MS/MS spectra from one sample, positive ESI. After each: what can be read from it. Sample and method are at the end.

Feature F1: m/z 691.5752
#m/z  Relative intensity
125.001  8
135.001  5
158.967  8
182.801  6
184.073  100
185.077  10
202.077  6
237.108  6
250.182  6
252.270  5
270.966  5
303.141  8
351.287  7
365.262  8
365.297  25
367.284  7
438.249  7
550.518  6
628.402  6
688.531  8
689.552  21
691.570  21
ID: Level 3: SM 33:0;O2 | C38H79N2O6P | [M+H]+. RT 744 s.
Peaks: m/z 125.001 C2H6O4P+ | m/z 184.073 C5H15NO4P+ | m/z 250.182 C15H24NO2+ | m/z 252.270 C17H34N+ | m/z 550.518 C35H68NO3+ loss of C3H12NO3P | m/z 691.570 C38H80N2O6P+ precursor

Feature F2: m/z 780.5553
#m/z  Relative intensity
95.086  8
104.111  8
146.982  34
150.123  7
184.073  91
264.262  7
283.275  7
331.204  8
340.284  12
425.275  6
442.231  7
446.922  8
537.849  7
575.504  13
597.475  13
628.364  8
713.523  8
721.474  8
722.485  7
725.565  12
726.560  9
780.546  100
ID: Ion formula C42H80NNaO8P+; adduct and structure open. Class: Glycerophospholipids. This ion alone may not settle the call. Confidence 0.97. RT 773 s.
Peaks: m/z 95.086 C7H11+ | m/z 425.275 C22H43NaO4P+ | m/z 721.474 C39H71NaO8P+ loss of C3H9N | m/z 780.546 C42H80NNaO8P+ precursor

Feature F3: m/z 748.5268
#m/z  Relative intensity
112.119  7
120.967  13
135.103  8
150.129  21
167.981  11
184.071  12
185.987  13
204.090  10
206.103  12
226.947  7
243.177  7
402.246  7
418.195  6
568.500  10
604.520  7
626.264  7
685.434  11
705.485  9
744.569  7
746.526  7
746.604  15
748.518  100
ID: Precursor ion composition C43H75NO7P+; no structure assigned. RT 806 s.
Peaks: m/z 120.967 C2H2O4P+ | m/z 150.129 C10H16N+ | m/z 184.071 C5H15NO4P+ | m/z 418.195 C19H33NO7P+ | m/z 705.485 C41H70O7P+ loss of C2H5N | m/z 748.518 C43H75NO7P+ precursor

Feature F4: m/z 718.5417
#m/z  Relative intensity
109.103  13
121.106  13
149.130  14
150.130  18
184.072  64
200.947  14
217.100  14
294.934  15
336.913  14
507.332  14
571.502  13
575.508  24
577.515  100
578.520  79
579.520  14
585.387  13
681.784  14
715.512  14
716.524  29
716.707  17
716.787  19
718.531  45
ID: Ion formula C39H77NO8P+; adduct and structure open. Confidence 0.99. RT 807 s.
Peaks: m/z 109.103 C8H13+ | m/z 184.072 C5H15NO4P+ | m/z 575.508 C37H67O4+ loss of C2H10NO4P | m/z 577.515 C37H69O4+ loss of C2H8NO4P | m/z 578.520 C33H73NO4P+ loss of C6H4O4 | m/z 718.531 C39H77NO8P+ precursor

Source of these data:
Sample origin: Lactobacillus fermentum
Acquired on: maXis
Material: biofilm extract
Dataset: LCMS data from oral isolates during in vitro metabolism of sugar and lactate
